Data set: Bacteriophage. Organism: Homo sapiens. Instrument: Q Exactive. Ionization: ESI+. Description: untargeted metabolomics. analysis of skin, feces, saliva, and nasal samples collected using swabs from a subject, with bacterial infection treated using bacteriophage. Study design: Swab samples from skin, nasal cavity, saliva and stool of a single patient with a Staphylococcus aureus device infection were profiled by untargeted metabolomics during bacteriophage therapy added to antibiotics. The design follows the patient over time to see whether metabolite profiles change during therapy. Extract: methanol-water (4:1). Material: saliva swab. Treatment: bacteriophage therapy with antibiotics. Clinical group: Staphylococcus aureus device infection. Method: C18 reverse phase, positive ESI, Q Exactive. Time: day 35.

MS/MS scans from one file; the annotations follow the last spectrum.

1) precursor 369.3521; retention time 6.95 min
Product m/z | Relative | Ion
369.3524 | 100 | precursor
273.2587 | 11 | C20H33+ (loss of C7H12)
243.2113 | 18 | C18H27+ (loss of C9H18)
233.2266 | 11 | C17H29+ (loss of C10H16)
229.1963 | 11 | 
203.1792 | 13 | C15H23+ (loss of C12H22)
189.1640 | 14 | C14H21+ (loss of C13H24)
175.1478 | 17 | C13H19+ (loss of C14H26)
161.1330 | 39 | C12H17+
149.1322 | 12 | C11H17+
147.1168 | 57 | C11H15+
135.1171 | 36 | C10H15+
133.1010 | 15 | C10H13+
123.1170 | 15 | C9H15+
121.1013 | 18 | C9H13+
119.0856 | 14 | C9H11+
109.1014 | 47 | C8H13+
107.0858 | 15 | C8H11+
105.0702 | 12 | C8H9+
97.1012 | 12 | C7H13+
95.0857 | 42 | C7H11+
93.0701 | 15 | C7H9+
83.0857 | 19 | C6H11+
81.0702 | 37 | C6H9+
71.0859 | 13 | C5H11+
69.0703 | 11 | C5H9+
67.0547 | 14 | C5H7+
57.0705 | 14 | C4H9+
2) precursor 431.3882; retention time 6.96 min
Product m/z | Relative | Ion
431.3906 | 29 | precursor
413.3785 | 100 | C29H49O+ (loss of H2O)
395.3678 | 35 | C29H47+ (loss of 2 H2O)
213.1645 | 11 | C16H21+
173.1327 | 13 | C13H17+
161.1327 | 12 | C12H17+
159.1170 | 31 | C12H15+
149.1327 | 13 | C11H17+
147.1168 | 12 | C11H15+
135.1169 | 15 | C10H15+
133.1012 | 13 | C10H13+
123.1169 | 10 | C9H15+
121.1015 | 11 | C9H13+
119.0859 | 10 | C9H11+
111.1168 | 11 | C8H15+
109.1013 | 18 | C8H13+
107.0855 | 11 | C8H11+
105.0698 | 11 | C8H9+
99.0806 | 10 | C6H11O+
97.1014 | 17 | C7H13+
95.0856 | 30 | C7H11+
85.1014 | 12 | C6H13+
85.0651 | 11 | C5H9O+
83.0858 | 15 | C6H11+
81.0701 | 19 | C6H9+
71.0859 | 23 | C5H11+
69.0703 | 17 | C5H9+
57.0704 | 20 | C4H9+
3) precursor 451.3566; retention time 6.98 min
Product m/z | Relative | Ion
451.3564 | 38 | precursor
391.3375 | 51 | C29H43+ (loss of C2H4O2)
241.1948 | 18 | C18H25+
217.1952 | 20 | C16H25+
215.1801 | 28 | C16H23+
213.1642 | 22 | C16H21+
203.1796 | 41 | C15H23+
201.1636 | 100 | C15H21+
199.1480 | 17 | C15H19+
191.1795 | 16 | C14H23+
189.1643 | 30 | C14H21+
187.1482 | 48 | C14H19+
177.1638 | 22 | C13H21+
175.1479 | 35 | C13H19+
173.1325 | 15 | C13H17+
163.1485 | 20 | C12H19+
161.1328 | 21 | C12H17+
149.1331 | 18 | C11H17+
137.1328 | 24 | C10H17+
135.1170 | 15 | C10H15+
133.1011 | 18 | C10H13+
123.1168 | 22 | C9H15+
121.1015 | 32 | C9H13+
119.0856 | 18 | C9H11+
109.1011 | 35 | C8H13+
107.0859 | 22 | C8H11+
95.0855 | 57 | C7H11+
81.0702 | 26 | C6H9+
4) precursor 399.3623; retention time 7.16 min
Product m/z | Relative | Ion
399.3630 | 72 | precursor
381.3521 | 100 | C28H45+ (loss of H2O)
255.2107 | 25 | C19H27+ (loss of C9H20O)
241.1952 | 13 | C18H25+ (loss of C10H22O)
213.1640 | 24 | C16H21+ (loss of C12H26O)
199.1482 | 24 | C15H19+
187.1482 | 13 | C14H19+
177.1276 | 19 | C12H17O+
173.1326 | 29 | C13H17+
161.1326 | 39 | C12H17+
159.1170 | 70 | C12H15+
149.1329 | 16 | C11H17+
147.1169 | 29 | C11H15+
145.1012 | 24 | C11H13+
135.1169 | 19 | C10H15+
133.1012 | 28 | C10H13+
123.1169 | 14 | C9H15+
119.0856 | 14 | C9H11+
109.1013 | 21 | C8H13+
107.0856 | 18 | C8H11+
105.0700 | 18 | C8H9+
97.1012 | 19 | C7H13+
95.0856 | 36 | C7H11+
83.0858 | 18 | C6H11+
81.0701 | 31 | C6H9+
71.0859 | 16 | C5H11+
69.0703 | 16 | C5H9+
57.0704 | 15 | C4H9+
5) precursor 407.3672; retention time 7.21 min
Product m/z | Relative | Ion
407.3683 | 100 | precursor
311.2732 | 11 | C23H35+ (loss of C7H12)
269.2266 | 11 | C20H29+ (loss of C10H18)
243.2112 | 15 | C18H27+ (loss of C12H20)
203.1799 | 20 | C15H23+
201.1641 | 16 | C15H21+
191.1796 | 11 | C14H23+
189.1643 | 12 | C14H21+
187.1488 | 12 | C14H19+
177.1638 | 12 | C13H21+
173.1330 | 10 | C13H17+
163.1484 | 12 | C12H19+
161.1328 | 15 | C12H17+
159.1169 | 14 | C12H15+
149.1328 | 16 | C11H17+
147.1167 | 16 | C11H15+
137.1326 | 15 | C10H17+
135.1169 | 16 | C10H15+
133.1015 | 10 | C10H13+
123.1169 | 26 | C9H15+
121.1013 | 21 | C9H13+
119.0857 | 13 | C9H11+
109.1014 | 27 | C8H13+
107.0856 | 18 | C8H11+
95.0856 | 40 | C7H11+
81.0702 | 20 | C6H9+
69.0703 | 11 | C5H9+
59.0496 | 16 | 
6) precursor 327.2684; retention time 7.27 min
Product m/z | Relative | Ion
327.2685 | 100 | precursor
309.2576 | 15 | C23H33+ (loss of H2O)
257.1904 | 12 | C18H25O+ (loss of C5H10)
241.1953 | 22 | C18H25+ (loss of C5H10O)
219.1746 | 14 | C15H23O+ (loss of C8H12)
205.1590 | 31 | C14H21O+ (loss of C9H14)
203.1433 | 13 | C14H19O+ (loss of C9H16)
201.1644 | 15 | C15H21+ (loss of C8H14O)
189.1639 | 18 | C14H21+ (loss of C9H14O)
187.1483 | 15 | C14H19+ (loss of C9H16O)
175.1483 | 34 | C13H19+ (loss of C10H16O)
173.1328 | 13 | C13H17+ (loss of C10H18O)
163.1118 | 14 | C11H15O+ (loss of C12H20)
161.1325 | 16 | C12H17+ (loss of C11H18O)
159.1167 | 18 | C12H15+ (loss of C11H20O)
149.1326 | 16 | C11H17+ (loss of C12H18O)
147.1168 | 19 | C11H15+ (loss of C12H20O)
145.1011 | 15 | C11H13+ (loss of C12H22O)
135.1169 | 19 | C10H15+ (loss of C13H20O)
133.1013 | 33 | C10H13+ (loss of C13H22O)
123.1170 | 23 | C9H15+
121.1012 | 67 | C9H13+
119.0857 | 23 | C9H11+
109.1013 | 69 | C8H13+
107.0857 | 51 | C8H11+
95.0856 | 36 | C7H11+
93.0700 | 20 | C7H9+
81.0701 | 19 | C6H9+
7) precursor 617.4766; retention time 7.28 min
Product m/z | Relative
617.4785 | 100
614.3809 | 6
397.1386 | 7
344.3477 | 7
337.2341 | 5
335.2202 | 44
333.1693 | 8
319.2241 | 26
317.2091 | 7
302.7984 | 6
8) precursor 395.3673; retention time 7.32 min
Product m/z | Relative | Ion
395.3676 | 100 | precursor
213.1639 | 8 | C16H21+ (loss of C13H26)
199.1481 | 8 | C15H19+ (loss of C14H28)
173.1326 | 18 | C13H17+
161.1326 | 12 | C12H17+
159.1169 | 46 | C12H15+
147.1168 | 30 | C11H15+
145.1012 | 50 | C11H13+
135.1169 | 8 | C10H15+
133.1012 | 33 | C10H13+
131.0855 | 12 | C10H11+
123.1168 | 10 | C9H15+
121.1012 | 8 | C9H13+
119.0856 | 9 | C9H11+
111.1169 | 11 | C8H15+
109.1012 | 18 | C8H13+
107.0856 | 15 | C8H11+
105.0699 | 16 | C8H9+
97.1012 | 13 | C7H13+
95.0856 | 26 | C7H11+
93.0700 | 11 | C7H9+
85.1013 | 13 | C6H13+
83.0857 | 13 | C6H11+
81.0701 | 38 | C6H9+
71.0859 | 17 | C5H11+
69.0702 | 18 | C5H9+
67.0546 | 10 | C5H7+
57.0704 | 16 | C4H9+
9) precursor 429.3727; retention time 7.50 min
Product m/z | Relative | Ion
429.3730 | 100 | precursor
411.3622 | 15 | C29H47O+ (loss of H2O)
393.3532 | 13 | C29H45+ (loss of 2 H2O)
187.1487 | 4 | C14H19+
175.1122 | 8 | C12H15O+
173.1330 | 4 | C13H17+
163.1482 | 4 | C12H19+
161.1324 | 4 | C12H17+
159.1174 | 4 | C12H15+
157.1009 | 6 | C12H13+
149.1323 | 4 | C11H17+
147.1167 | 4 | C11H15+
135.1166 | 7 | C10H15+
123.1168 | 4 | C9H15+
121.1013 | 6 | C9H13+
119.0857 | 4 | C9H11+
111.1169 | 6 | C8H15+
109.1016 | 9 | C8H13+
107.0854 | 7 | C8H11+
97.1010 | 4 | C7H13+
95.0858 | 13 | C7H11+
93.0699 | 3 | C7H9+
85.1013 | 6 | C6H13+
83.0857 | 6 | C6H11+
81.0701 | 15 | C6H9+
71.0858 | 6 | C5H11+
69.0702 | 6 | C5H9+
57.0704 | 8 | C4H9+
10) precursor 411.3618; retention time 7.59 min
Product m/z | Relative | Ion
411.3626 | 100 | precursor
393.3517 | 26 | C29H45+ (loss of H2O)
253.1914 | 7 | 
221.2263 | 10 | C16H29+ (loss of C13H18O)
213.1636 | 8 | C16H21+ (loss of C13H26O)
211.1481 | 8 | C16H19+
199.1484 | 7 | C15H19+
197.1331 | 8 | C15H17+
177.1286 | 6 | C12H17O+
175.1118 | 10 | C12H15O+
173.1334 | 7 | C13H17+
171.1170 | 7 | C13H15+
159.1169 | 16 | C12H15+
157.1016 | 15 | C12H13+
147.1172 | 7 | C11H15+
135.1170 | 7 | C10H15+
133.1013 | 8 | C10H13+
131.0863 | 6 | C10H11+
123.1166 | 10 | C9H15+
119.0858 | 7 | C9H11+
109.1014 | 16 | C8H13+
107.0859 | 6 | C8H11+
97.1015 | 6 | C7H13+
95.0856 | 9 | C7H11+
83.0858 | 9 | C6H11+
81.0702 | 16 | C6H9+
71.0859 | 11 | C5H11+
69.0704 | 9 | C5H9+
11) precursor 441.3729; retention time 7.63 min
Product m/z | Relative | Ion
441.3735 | 100 | precursor
303.2325 | 11 | C20H31O2+ (loss of C10H18)
271.2426 | 13 | C20H31+ (loss of C10H18O2)
257.2251 | 11 | 
245.2271 | 19 | C18H29+ (loss of C12H20O2)
231.2108 | 9 | C17H27+
217.1963 | 6 | C16H25+
205.1951 | 7 | C15H25+
201.1645 | 8 | C15H21+
191.1794 | 8 | C14H23+
175.1484 | 15 | C13H19+
163.1487 | 10 | C12H19+
161.1326 | 14 | C12H17+
151.1490 | 7 | C11H19+
149.1325 | 11 | C11H17+
147.1166 | 13 | C11H15+
137.1324 | 21 | C10H17+
135.1170 | 29 | C10H15+
133.1013 | 17 | C10H13+
123.1169 | 23 | C9H15+
121.1016 | 31 | C9H13+
119.0859 | 10 | C9H11+
109.1011 | 32 | C8H13+
107.0856 | 18 | C8H11+
95.0857 | 41 | C7H11+
91.9073 | 8 | 
81.0701 | 20 | C6H9+
69.0703 | 12 | C5H9+
12) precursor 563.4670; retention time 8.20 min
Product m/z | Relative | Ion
293.1752 | 10 | C17H25O4+
237.1124 | 85 | C13H17O4+
209.1175 | 100 | C12H17O3+
191.1071 | 9 | C12H15O2+
181.1220 | 5 | C11H17O2+
181.0502 | 8 | C9H9O4+
153.0550 | 10 | C8H9O3+
140.1430 | 4 | 
91.9062 | 5 | 
13) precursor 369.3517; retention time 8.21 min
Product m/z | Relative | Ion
369.3525 | 100 | precursor
257.2269 | 12 | C19H29+ (loss of C8H16)
243.2118 | 9 | C18H27+ (loss of C9H18)
233.2272 | 12 | C17H29+ (loss of C10H16)
215.1796 | 13 | C16H23+ (loss of C11H22)
203.1796 | 9 | C15H23+ (loss of C12H22)
189.1632 | 8 | C14H21+ (loss of C13H24)
175.1476 | 24 | C13H19+ (loss of C14H26)
163.1486 | 7 | C12H19+
161.1325 | 41 | C12H17+
149.1326 | 21 | C11H17+
147.1167 | 57 | C11H15+
135.1169 | 29 | C10H15+
133.1012 | 11 | C10H13+
123.1173 | 12 | C9H15+
121.1013 | 23 | C9H13+
111.1170 | 10 | C8H15+
109.1011 | 32 | C8H13+
107.0855 | 14 | C8H11+
105.0696 | 11 | C8H9+
97.1014 | 16 | C7H13+
95.0854 | 32 | C7H11+
93.0700 | 12 | C7H9+
85.1015 | 7 | C6H13+
83.0858 | 20 | C6H11+
81.0701 | 22 | C6H9+
69.0702 | 12 | C5H9+
57.0704 | 12 | C4H9+
14) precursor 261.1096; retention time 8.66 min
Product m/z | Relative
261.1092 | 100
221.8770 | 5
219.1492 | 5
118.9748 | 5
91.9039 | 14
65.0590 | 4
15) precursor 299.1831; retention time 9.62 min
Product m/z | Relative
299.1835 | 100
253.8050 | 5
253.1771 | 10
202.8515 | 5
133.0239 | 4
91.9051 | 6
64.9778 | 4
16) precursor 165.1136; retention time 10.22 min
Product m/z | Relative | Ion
165.1137 | 100 | precursor
148.0869 | 72 | C8H10N3+ (loss of NH3)
124.0870 | 18 | C6H10N3+ (loss of C2H3N)
123.0916 | 3 | 
115.9642 | 3 | 
107.0604 | 28 | C6H7N2+ (loss of C2H6N2)
83.0606 | 55 | C4H7N2+ (loss of C4H6N2)
66.0342 | 4 | C4H4N+ (loss of C4H9N3)
59.0609 | 4 | C2H7N2+ (loss of C6H6N2)
17) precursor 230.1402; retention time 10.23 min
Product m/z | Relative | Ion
230.1406 | 100 | precursor
213.1133 | 2 | C12H13N4+ (loss of NH3)
189.1136 | 12 | C10H13N4+ (loss of C2H3N)
188.1190 | 1 | 
172.0871 | 2 | C10H10N3+ (loss of C2H6N2)
149.0831 | 1 | 
148.0870 | 20 | C8H10N3+ (loss of C4H6N2)
124.0869 | 3 | C6H10N3+ (loss of C6H6N2)
107.0604 | 2 | C6H7N2+ (loss of C6H9N3)
82.0655 | 1 | 

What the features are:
1 (369.3521): The ion is C27H45+. Likely class: Steroids and steroid derivatives. (p = 1.00)
2 (431.3882): Ion C29H51O2+, likely [M+H]+ of C29H50O2; structure open.
Possible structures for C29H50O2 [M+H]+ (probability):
Stigmast-4-ene-3,6-diol, CCC(CCC(C)C1CCC2C3CC(O)C4=CC(O)CCC4(C)C3CCC12C)C(C)C 19%
CCC(CCC(C)C1CCC2C3CC4OC45CC(O)CCC5(C)C3CCC12C)C(C)C 4%
24-Ethylcholest-14-ene-3,16-diol, CCC(CCC(C)C1C(O)C=C2C3CCC4CC(O)CCC4(C)C3CCC21C)C(C)C 4%
other 73%
3 (451.3566): [M+H-H2O]+, C31H48O3, C=C(C)C1CCC2(C(=O)OC)CCC3(C)C(CCC4C5(C)CCC(=O)C(C)(C)C5CCC43C)C12, methyl betulonate [level 2]
4 (399.3623): The ion is C28H47O+. Likely class: Steroids and steroid derivatives.
Possible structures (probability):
ergosta-5,7-dien-3betabeta-ol, CC(C)C(C)CCC(C)C1CCC2C3=CC=C4CC(O)CCC4(C)C3CCC21C as [M+H]+ 9%
CC(C)C(C)CCC(C)C1CCC2C3C(O)C(O)C4CC(O)CCC4(C)C3CCC12C as [M+H-2H2O]+ (in silico) 3%
other 88%
5 (407.3672): The ion is C30H47+.
6 (327.2684): The ion is C23H35O+.
7 (617.4766): No annotation.
8 (395.3673): The ion is C29H47+.
9 (429.3727): Ion C29H49O2+, likely [M+H]+ of C29H48O2; structure open. (p = 0.84).
Possible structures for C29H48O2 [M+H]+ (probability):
CCC(CCC(C)C1CCC2C3C(=O)C=C4CC(O)CCC4(C)C3CCC12C)C(C)C 18%
6alpha-hydroxystigmast-4-en-3-one, CCC(CCC(C)C1CCC2C3CC(O)C4=CC(=O)CCC4(C)C3CCC12C)C(C)C 10%
CCC(CCC(C)C1CCC2C3C(C=O)=C4CC(O)CCC4(C)C3CCC12C)C(C)C 5%
other 67%
10 (411.3618): The ion is C29H47O+. Likely class: Steroids and steroid derivatives. (p = 1.00)
11 (441.3729): The ion is C30H49O2+. (p = 1.00)
12 (563.4670): The ion is C35H63O5+. (p = 0.98)
13 (369.3517): The ion is C27H45+. Likely class: Steroids and steroid derivatives. (p = 1.00)
14 (261.1096): Not annotated.
15 (299.1831): No confident match or formula.
16 (165.1136): The ion is C8H13N4+.
17 (230.1402): The ion is C12H16N5+. (p = 1.00)
